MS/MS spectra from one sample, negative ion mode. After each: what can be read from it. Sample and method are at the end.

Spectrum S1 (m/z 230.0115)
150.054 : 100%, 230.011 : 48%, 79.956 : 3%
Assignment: Likely formula C8H9NO5S ([M-H]-, ion C8H8NO5S-). Eluted at 98 s. Energy setting: 30.
Peaks: m/z 150.054 C8H8NO2- (SO3 lost); m/z 230.011 C8H8NO5S- (precursor)
Ranked candidates for C8H9NO5S [M-H]-: Paracetamol sulfate, CC(=O)Nc1ccc(OS(=O)(=O)O)cc1: 14%; Benzeneacetamide-4-O-sulphate, NC(=O)Cc1ccc(OS(=O)(=O)O)cc1: 4%; none of these: 82%

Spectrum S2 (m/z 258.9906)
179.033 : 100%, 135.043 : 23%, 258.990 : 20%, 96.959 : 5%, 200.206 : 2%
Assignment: Likely formula C9H8O7S ([M-H]-, ion C9H7O7S-). Eluted at 99 s. Energy setting: 30.
Peaks: m/z 96.959 HO4S-; m/z 135.043 C8H7O2-; m/z 179.033 C9H7O4- (SO3 lost); m/z 258.990 C9H7O7S- (precursor)

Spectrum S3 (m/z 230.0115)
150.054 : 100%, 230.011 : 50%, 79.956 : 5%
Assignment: Best structure, with high confidence: Paracetamol sulfate, CC(=O)Nc1ccc(OS(=O)(=O)O)cc1 (C8H9NO5S, [M-H]-). Eluted at 101 s. Energy setting: 30.
Peaks: m/z 150.054 C8H8NO2- (piece *Oc1ccc(NC(C)=O)cc1); m/z 230.011 C8H8NO5S- (precursor)
Ranked candidates for C8H9NO5S [M-H]-: Paracetamol sulfate, CC(=O)Nc1ccc(OS(=O)(=O)O)cc1: 96%; none of these: 4%

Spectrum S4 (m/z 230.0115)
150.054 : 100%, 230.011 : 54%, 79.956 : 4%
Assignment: Best structure, with high confidence: Paracetamol sulfate, CC(=O)Nc1ccc(OS(=O)(=O)O)cc1 (C8H9NO5S, [M-H]-). Eluted at 104 s. Energy setting: 30.
Peaks: m/z 150.054 C8H8NO2- (piece *Oc1ccc(NC(C)=O)cc1); m/z 230.011 C8H8NO5S- (precursor)
Ranked candidates for C8H9NO5S [M-H]-: Paracetamol sulfate, CC(=O)Nc1ccc(OS(=O)(=O)O)cc1: 96%; none of these: 4%

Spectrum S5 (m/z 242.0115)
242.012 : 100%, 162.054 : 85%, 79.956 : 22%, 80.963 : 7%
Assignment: Likely formula C9H9NO5S ([M-H]-, ion C9H8NO5S-). Eluted at 105 s. Energy setting: 30.
Peaks: m/z 80.963 HO3S-; m/z 162.054 C9H8NO2- (SO3 lost); m/z 242.012 C9H8NO5S- (precursor)

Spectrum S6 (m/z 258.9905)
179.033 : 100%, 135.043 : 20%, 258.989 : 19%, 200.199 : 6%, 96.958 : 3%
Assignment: Likely formula C9H8O7S ([M-H]-, ion C9H7O7S-). Eluted at 105 s. Energy setting: 30.
Peaks: m/z 135.043 C8H7O2-; m/z 179.033 C9H7O4- (SO3 lost); m/z 258.989 C9H7O7S- (precursor)

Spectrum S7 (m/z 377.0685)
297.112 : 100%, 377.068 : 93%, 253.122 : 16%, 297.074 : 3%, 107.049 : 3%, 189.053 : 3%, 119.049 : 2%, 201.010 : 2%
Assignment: Likely formula C18H18O7S ([M-H]-, ion C18H17O7S-). Eluted at 107 s. Energy setting: 30.
Peaks: m/z 253.122 C17H17O2-; m/z 297.112 C18H17O4- (SO3 lost); m/z 377.068 C18H17O7S- (precursor)
Ranked candidates for C18H18O7S [M-H]-: Enterolactone 3''-sulfate, O=C1OCC(Cc2cccc(OS(=O)(=O)O)c2)C1Cc1cccc(O)c1: 27%; Enterolactone 3'-sulfate, O=C1OCC(Cc2cccc(O)c2)C1Cc1cccc(OS(=O)(=O)O)c1: 27%; none of these: 46%

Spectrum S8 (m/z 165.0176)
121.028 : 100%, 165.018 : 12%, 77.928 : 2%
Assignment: Likely formula C8H6O4 ([M-H]-, ion C8H5O4-). Eluted at 107 s. Energy setting: 30.
Peaks: m/z 121.028 C7H5O2- (CO2 lost); m/z 165.018 C8H5O4- (precursor)

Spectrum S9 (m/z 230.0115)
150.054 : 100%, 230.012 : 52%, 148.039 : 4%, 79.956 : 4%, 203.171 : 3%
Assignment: Likely formula C8H9NO5S ([M-H]-, ion C8H8NO5S-). Eluted at 108 s. Energy setting: 30.
Peaks: m/z 150.054 C8H8NO2- (SO3 lost); m/z 230.012 C8H8NO5S- (precursor)
Ranked candidates for C8H9NO5S [M-H]-: Paracetamol sulfate, CC(=O)Nc1ccc(OS(=O)(=O)O)cc1: 14%; Benzeneacetamide-4-O-sulphate, NC(=O)Cc1ccc(OS(=O)(=O)O)cc1: 5%; none of these: 81%

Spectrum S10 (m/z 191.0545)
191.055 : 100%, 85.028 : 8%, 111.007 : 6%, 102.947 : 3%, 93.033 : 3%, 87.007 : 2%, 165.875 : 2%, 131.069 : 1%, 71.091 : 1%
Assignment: Composition C7H11O6-; not identified further. Class: Organooxygen compounds. Eluted at 108 s. Energy setting: 30.
Peaks: m/z 85.028 C4H5O2-; m/z 87.007 C3H3O3-; m/z 93.033 C6H5O- (CH6O5 lost); m/z 111.007 C5H3O3- (C2H8O3 lost); m/z 191.055 C7H11O6- (precursor)

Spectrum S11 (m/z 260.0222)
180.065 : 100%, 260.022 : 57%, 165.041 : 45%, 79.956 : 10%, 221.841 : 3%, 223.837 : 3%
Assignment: Likely formula C9H11NO6S ([M-H]-, ion C9H10NO6S-). Eluted at 108 s. Energy setting: 30.
Peaks: m/z 180.065 C9H10NO3- (SO3 lost); m/z 260.022 C9H10NO6S- (precursor)
Ranked candidates for C9H11NO6S [M-H]-: (4-acetamido-2-methoxyphenyl) hydrogen sulfate, COc1cc(NC(C)=O)ccc1OS(=O)(=O)O: 33%; none of these: 67%

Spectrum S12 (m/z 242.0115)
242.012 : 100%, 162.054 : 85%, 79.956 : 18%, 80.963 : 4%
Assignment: Likely formula C9H9NO5S ([M-H]-, ion C9H8NO5S-). Class: Organic sulfuric acids and derivatives. Eluted at 108 s. Energy setting: 30.
Peaks: m/z 80.963 HO3S-; m/z 162.054 C9H8NO2- (SO3 lost); m/z 242.012 C9H8NO5S- (precursor)

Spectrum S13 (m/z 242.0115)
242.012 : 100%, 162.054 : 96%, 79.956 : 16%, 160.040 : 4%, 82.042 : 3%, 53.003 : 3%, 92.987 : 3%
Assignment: Likely formula C9H9NO5S ([M-H]-, ion C9H8NO5S-). Class: Organic sulfuric acids and derivatives. Eluted at 112 s. Energy setting: 30.
Peaks: m/z 160.040 C9H6NO2- (H2O3S lost); m/z 162.054 C9H8NO2- (SO3 lost); m/z 242.012 C9H8NO5S- (precursor)

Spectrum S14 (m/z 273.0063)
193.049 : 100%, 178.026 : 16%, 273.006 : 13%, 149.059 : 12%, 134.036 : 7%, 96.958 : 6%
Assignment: Likely formula C10H10O7S ([M-H]-, ion C10H9O7S-). Class: Cinnamic acids and derivatives. Eluted at 113 s. Energy setting: 30.
Peaks: m/z 96.958 HO4S-; m/z 149.059 C9H9O2-; m/z 193.049 C10H9O4- (SO3 lost); m/z 273.006 C10H9O7S- (precursor)
Ranked candidates for C10H10O7S [M-H]-: ferulic acid 4-sulfate, COc1cc(C=CC(=O)O)ccc1OS(=O)(=O)O: 48%; Isoferulic acid 3-sulfate, COc1ccc(C=CC(=O)O)cc1OS(=O)(=O)O: 9%; none of these: 43%

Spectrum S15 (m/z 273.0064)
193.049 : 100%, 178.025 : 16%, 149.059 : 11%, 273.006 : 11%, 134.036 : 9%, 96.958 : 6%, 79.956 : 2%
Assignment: Likely formula C10H10O7S ([M-H]-, ion C10H9O7S-). Class: Cinnamic acids and derivatives. Eluted at 119 s. Energy setting: 30.
Peaks: m/z 96.958 HO4S-; m/z 149.059 C9H9O2-; m/z 193.049 C10H9O4- (SO3 lost); m/z 273.006 C10H9O7S- (precursor)
Ranked candidates for C10H10O7S [M-H]-: ferulic acid 4-sulfate, COc1cc(C=CC(=O)O)ccc1OS(=O)(=O)O: 48%; Isoferulic acid 3-sulfate, COc1ccc(C=CC(=O)O)cc1OS(=O)(=O)O: 9%; none of these: 43%

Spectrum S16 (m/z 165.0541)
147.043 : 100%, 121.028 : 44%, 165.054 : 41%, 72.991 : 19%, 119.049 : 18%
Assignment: Composition C9H9O3-; not identified further. Eluted at 122 s. Energy setting: 30.
Peaks: m/z 72.991 C2HO3- (C7H8 lost); m/z 119.049 C8H7O- (CH2O2 lost); m/z 121.028 C7H5O2- (C2H4O lost); m/z 147.043 C9H7O2- (H2O lost); m/z 165.054 C9H9O3- (precursor)

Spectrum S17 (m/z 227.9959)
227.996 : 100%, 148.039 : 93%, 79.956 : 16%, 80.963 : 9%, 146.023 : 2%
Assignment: Likely formula C8H7NO5S ([M-H]-, ion C8H6NO5S-). Eluted at 122 s. Energy setting: 30.
Peaks: m/z 80.963 HO3S-; m/z 148.039 C8H6NO2- (SO3 lost); m/z 227.996 C8H6NO5S- (precursor)
Ranked candidates for C8H7NO5S [M-H]-: (2-oxo-1,3-dihydroindol-5-yl) hydrogen sulfate, O=C1Cc2cc(OS(=O)(=O)O)ccc2N1: 24%; (5-hydroxy-1H-indol-6-yl) hydrogen sulfate, O=S(=O)(O)Oc1cc2[nH]ccc2cc1O: 6%; 5,6-dihydroxyindole-1-sulfonic acid, O=S(=O)(O)n1ccc2cc(O)c(O)cc21: 5%; none of these: 65%

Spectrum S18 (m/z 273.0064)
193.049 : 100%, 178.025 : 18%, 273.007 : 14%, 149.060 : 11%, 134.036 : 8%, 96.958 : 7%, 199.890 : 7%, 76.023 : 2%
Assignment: Likely formula C10H10O7S ([M-H]-, ion C10H9O7S-). Eluted at 122 s. Energy setting: 30.
Peaks: m/z 96.958 HO4S-; m/z 149.060 C9H9O2-; m/z 193.049 C10H9O4- (SO3 lost); m/z 273.007 C10H9O7S- (precursor)
Ranked candidates for C10H10O7S [M-H]-: ferulic acid 4-sulfate, COc1cc(C=CC(=O)O)ccc1OS(=O)(=O)O: 48%; Isoferulic acid 3-sulfate, COc1ccc(C=CC(=O)O)cc1OS(=O)(=O)O: 9%; none of these: 43%

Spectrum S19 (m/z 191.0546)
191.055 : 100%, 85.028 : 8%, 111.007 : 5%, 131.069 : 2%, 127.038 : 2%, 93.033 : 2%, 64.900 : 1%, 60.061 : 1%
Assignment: Composition C7H11O6-; not identified further. Class: Organooxygen compounds. Eluted at 123 s. Energy setting: 30.
Peaks: m/z 85.028 C4H5O2-; m/z 93.033 C6H5O- (CH6O5 lost); m/z 111.007 C5H3O3- (C2H8O3 lost); m/z 127.038 C6H7O3- (CH2O2 + H2O lost); m/z 191.055 C7H11O6- (precursor)

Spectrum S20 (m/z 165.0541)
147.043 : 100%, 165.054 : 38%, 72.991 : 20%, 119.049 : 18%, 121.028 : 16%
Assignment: Composition C9H9O3-; not identified further. Eluted at 125 s. Energy setting: 30.
Peaks: m/z 72.991 C2HO3- (C7H8 lost); m/z 119.049 C8H7O- (CH2O2 lost); m/z 121.028 C7H5O2- (C2H4O lost); m/z 147.043 C9H7O2- (H2O lost); m/z 165.054 C9H9O3- (precursor)

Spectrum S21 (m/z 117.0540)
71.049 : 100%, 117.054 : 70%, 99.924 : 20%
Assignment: Composition C5H9O3-; not identified further. Eluted at 127 s. Energy setting: 30.
Peaks: m/z 71.049 C4H7O- (CH2O2 lost); m/z 117.054 C5H9O3- (precursor)

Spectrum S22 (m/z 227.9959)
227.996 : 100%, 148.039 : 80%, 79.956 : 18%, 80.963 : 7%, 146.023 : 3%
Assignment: Likely formula C8H7NO5S ([M-H]-, ion C8H6NO5S-). Eluted at 128 s. Energy setting: 30.
Peaks: m/z 80.963 HO3S-; m/z 148.039 C8H6NO2- (SO3 lost); m/z 227.996 C8H6NO5S- (precursor)
Ranked candidates for C8H7NO5S [M-H]-: (2-oxo-1,3-dihydroindol-5-yl) hydrogen sulfate, O=C1Cc2cc(OS(=O)(=O)O)ccc2N1: 24%; (5-hydroxy-1H-indol-6-yl) hydrogen sulfate, O=S(=O)(O)Oc1cc2[nH]ccc2cc1O: 6%; 5,6-dihydroxyindole-1-sulfonic acid, O=S(=O)(O)n1ccc2cc(O)c(O)cc21: 5%; none of these: 65%

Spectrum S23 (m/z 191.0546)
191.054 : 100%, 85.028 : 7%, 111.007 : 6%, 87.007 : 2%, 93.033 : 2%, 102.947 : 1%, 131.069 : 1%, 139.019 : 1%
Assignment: Composition C7H11O6-; not identified further. Class: Organooxygen compounds. Eluted at 130 s. Energy setting: 30.
Peaks: m/z 85.028 C4H5O2-; m/z 87.007 C3H3O3-; m/z 93.033 C6H5O- (CH6O5 lost); m/z 111.007 C5H3O3- (C2H8O3 lost); m/z 191.054 C7H11O6- (precursor)

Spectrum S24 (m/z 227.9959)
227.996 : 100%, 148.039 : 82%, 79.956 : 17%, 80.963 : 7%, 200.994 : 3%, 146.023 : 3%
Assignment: Likely formula C8H7NO5S ([M-H]-, ion C8H6NO5S-). Eluted at 131 s. Energy setting: 30.
Peaks: m/z 80.963 HO3S-; m/z 148.039 C8H6NO2- (SO3 lost); m/z 227.996 C8H6NO5S- (precursor)
Ranked candidates for C8H7NO5S [M-H]-: (2-oxo-1,3-dihydroindol-5-yl) hydrogen sulfate, O=C1Cc2cc(OS(=O)(=O)O)ccc2N1: 24%; (5-hydroxy-1H-indol-6-yl) hydrogen sulfate, O=S(=O)(O)Oc1cc2[nH]ccc2cc1O: 6%; 5,6-dihydroxyindole-1-sulfonic acid, O=S(=O)(O)n1ccc2cc(O)c(O)cc21: 5%; none of these: 65%

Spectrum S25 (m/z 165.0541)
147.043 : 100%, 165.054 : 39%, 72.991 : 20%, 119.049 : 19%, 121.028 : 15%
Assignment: Composition C9H9O3-; not identified further. Eluted at 132 s. Energy setting: 30.
Peaks: m/z 72.991 C2HO3- (C7H8 lost); m/z 119.049 C8H7O- (CH2O2 lost); m/z 121.028 C7H5O2- (C2H4O lost); m/z 147.043 C9H7O2- (H2O lost); m/z 165.054 C9H9O3- (precursor)

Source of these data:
Organism or sample type: Homo sapiens
Acquired on: Thermo Q Exactive Plus Orbitrap
Sample: material: jejunum lumen supernatant; time: time point 17; method: HILIC, negative mode; factor: Time point 17
Title: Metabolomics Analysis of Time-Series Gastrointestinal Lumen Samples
